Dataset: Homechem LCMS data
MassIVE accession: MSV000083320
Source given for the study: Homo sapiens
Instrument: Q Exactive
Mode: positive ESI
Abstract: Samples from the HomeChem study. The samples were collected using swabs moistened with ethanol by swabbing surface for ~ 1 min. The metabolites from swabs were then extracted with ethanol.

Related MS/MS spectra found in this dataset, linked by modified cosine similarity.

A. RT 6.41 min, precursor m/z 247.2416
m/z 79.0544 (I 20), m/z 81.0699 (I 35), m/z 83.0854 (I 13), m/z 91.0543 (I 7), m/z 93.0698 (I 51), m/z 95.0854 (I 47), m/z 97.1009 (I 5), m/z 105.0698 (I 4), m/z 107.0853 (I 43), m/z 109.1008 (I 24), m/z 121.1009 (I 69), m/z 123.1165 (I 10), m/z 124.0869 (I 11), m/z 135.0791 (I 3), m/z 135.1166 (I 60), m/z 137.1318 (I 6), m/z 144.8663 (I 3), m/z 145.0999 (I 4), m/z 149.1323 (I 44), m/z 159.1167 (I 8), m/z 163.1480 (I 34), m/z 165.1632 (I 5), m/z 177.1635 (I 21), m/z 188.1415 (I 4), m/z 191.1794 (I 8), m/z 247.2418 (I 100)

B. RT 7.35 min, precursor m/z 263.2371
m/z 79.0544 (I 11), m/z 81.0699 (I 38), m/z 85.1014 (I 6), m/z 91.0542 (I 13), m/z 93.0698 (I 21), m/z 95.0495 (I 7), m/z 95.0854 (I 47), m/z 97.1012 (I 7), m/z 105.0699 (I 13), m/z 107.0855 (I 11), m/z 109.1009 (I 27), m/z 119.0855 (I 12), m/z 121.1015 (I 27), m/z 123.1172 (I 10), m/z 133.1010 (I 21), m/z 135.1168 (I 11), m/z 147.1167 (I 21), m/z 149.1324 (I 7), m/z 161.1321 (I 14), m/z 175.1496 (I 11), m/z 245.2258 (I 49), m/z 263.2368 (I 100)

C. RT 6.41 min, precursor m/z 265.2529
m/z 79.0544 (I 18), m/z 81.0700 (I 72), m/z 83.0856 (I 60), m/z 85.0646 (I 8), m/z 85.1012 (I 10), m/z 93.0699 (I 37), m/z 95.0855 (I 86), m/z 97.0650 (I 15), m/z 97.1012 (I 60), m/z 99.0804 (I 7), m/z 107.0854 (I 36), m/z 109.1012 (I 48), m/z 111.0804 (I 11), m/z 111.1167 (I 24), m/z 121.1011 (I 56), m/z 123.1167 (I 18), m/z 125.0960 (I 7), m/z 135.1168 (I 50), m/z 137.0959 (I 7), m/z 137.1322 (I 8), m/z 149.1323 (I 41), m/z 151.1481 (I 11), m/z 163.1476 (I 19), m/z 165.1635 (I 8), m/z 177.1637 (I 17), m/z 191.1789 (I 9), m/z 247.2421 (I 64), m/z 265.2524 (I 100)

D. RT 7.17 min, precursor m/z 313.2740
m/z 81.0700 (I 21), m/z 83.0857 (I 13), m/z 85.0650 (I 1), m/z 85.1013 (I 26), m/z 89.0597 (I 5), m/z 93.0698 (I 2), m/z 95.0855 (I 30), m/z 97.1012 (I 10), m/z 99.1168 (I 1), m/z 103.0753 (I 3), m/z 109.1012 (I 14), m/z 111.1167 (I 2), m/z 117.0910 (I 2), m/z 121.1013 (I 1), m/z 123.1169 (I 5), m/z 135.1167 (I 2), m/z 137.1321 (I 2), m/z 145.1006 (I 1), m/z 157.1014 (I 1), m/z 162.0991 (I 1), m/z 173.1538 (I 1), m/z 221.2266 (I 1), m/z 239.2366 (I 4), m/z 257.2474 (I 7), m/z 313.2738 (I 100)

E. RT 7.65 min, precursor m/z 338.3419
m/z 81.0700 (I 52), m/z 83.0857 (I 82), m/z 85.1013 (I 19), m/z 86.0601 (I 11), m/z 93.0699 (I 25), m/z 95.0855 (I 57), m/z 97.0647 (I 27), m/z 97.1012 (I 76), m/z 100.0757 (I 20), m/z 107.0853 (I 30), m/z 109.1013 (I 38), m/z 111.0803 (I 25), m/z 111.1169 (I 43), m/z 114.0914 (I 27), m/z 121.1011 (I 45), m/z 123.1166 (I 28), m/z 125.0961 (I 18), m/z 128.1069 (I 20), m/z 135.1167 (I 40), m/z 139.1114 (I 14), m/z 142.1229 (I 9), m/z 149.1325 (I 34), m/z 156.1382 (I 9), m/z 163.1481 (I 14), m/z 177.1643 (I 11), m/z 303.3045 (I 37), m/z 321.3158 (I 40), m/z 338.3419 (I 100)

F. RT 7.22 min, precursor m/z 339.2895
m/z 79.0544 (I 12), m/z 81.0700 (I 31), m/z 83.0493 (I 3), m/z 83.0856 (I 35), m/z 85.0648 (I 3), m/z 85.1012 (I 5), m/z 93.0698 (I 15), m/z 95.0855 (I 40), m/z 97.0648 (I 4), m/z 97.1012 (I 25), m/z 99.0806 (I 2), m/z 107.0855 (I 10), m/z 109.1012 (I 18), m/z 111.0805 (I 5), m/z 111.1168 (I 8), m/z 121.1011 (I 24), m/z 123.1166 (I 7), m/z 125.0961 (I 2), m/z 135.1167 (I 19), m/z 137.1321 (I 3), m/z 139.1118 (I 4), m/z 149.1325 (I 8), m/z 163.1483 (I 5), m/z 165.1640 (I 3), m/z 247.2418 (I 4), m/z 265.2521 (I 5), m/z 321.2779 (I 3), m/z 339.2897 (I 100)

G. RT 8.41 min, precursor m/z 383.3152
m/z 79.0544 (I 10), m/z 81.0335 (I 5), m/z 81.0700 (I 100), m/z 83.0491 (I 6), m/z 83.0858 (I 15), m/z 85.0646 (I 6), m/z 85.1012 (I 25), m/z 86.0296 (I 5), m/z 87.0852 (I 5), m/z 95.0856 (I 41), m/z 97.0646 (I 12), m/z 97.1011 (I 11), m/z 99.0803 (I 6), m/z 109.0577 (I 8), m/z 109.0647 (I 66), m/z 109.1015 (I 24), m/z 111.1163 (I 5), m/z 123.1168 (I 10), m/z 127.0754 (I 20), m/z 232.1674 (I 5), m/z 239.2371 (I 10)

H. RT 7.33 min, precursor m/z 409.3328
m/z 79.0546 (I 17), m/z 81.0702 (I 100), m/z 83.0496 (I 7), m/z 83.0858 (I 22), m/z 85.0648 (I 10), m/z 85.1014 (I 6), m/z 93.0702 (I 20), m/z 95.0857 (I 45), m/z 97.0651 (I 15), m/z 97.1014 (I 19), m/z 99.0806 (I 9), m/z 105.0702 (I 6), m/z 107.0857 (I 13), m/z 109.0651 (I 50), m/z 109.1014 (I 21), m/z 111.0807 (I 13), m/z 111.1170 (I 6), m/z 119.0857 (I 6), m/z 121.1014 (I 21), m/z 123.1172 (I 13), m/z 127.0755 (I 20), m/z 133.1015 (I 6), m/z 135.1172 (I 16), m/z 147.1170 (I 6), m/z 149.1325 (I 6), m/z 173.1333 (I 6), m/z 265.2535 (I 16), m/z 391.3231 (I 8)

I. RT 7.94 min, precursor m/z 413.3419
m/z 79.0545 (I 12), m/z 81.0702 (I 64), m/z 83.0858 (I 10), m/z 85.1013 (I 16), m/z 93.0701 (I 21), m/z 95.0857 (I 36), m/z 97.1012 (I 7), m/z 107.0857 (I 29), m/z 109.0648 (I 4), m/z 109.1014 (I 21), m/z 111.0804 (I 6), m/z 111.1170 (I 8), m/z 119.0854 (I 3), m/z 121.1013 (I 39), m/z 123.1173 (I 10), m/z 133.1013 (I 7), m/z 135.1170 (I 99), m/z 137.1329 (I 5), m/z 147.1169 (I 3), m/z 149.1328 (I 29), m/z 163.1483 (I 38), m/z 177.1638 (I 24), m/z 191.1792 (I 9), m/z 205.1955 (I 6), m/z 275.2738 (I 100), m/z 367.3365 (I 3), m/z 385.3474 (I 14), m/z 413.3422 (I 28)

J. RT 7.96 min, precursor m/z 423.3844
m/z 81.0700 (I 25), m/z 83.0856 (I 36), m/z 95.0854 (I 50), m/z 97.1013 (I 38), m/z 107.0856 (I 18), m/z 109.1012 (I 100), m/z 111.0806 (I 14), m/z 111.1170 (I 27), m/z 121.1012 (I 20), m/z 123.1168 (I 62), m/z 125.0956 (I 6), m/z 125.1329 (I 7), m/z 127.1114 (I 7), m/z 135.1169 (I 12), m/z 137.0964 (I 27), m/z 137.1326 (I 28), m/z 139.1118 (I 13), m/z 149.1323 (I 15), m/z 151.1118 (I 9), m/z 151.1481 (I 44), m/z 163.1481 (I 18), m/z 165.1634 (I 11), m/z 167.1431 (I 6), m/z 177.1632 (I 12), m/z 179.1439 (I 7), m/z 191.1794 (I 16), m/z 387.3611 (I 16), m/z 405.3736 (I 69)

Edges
F - C: 74.0366 (+C3H6O2)
H - F: 70.0433 (+C4H6O)
F - D: 26.0155 (+C2H2)
C - B: 2.0158 (+H2)
E - C: 73.0890 (+C4H11N)
J - C: 158.1315 (+C9H18O2)
C - A: 18.0112 (+H2O)
I - C: 148.0890 (+C10H12O)
H - G: 26.0175 (+C2H2)

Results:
F: Main product ions: 97.1012 C7H13+, 95.0855 C7H11+, 83.0856 C6H11+, 81.0700 C6H9+. C21H39O3+; most likely C21H40O4 as [M+H-H2O]+. No structure assigned.
C: Peaks explained: 247.2421 C18H31+, 97.1012 C7H13+, 95.0855 C7H11+, 81.0700 C6H9+. Lipid FA 18:1 (C18H34O2, [M+H-H2O]+), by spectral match.
H: Peaks explained: 109.0651 C7H9O+, 95.0857 C7H11+, 81.0702 C6H9+. Formula only (level 4): C25H44O4, [M+H]+.
D: The ion is C19H37O3+. Likely class: Glycerolipids.
B: Main product ions: 245.2258 C18H29+, 109.1009 C8H13+, 95.0854 C7H11+, 81.0699 C6H9+. The ion is C18H31O+. Likely class: Fatty Acyls.
E: The ion is C22H44NO+. Likely class: Fatty Acyls.
J: Best ion formula, uncertain: C27H51O3+.
A: The ion is C18H31+.
I: Assigned ions: 275.2738 C20H35+, 135.1170 C10H15+, 121.1013 C9H13+, 81.0702 C6H9+. The ion is C28H45O2+.
G: Best ion formula, uncertain: C23H43O4+.
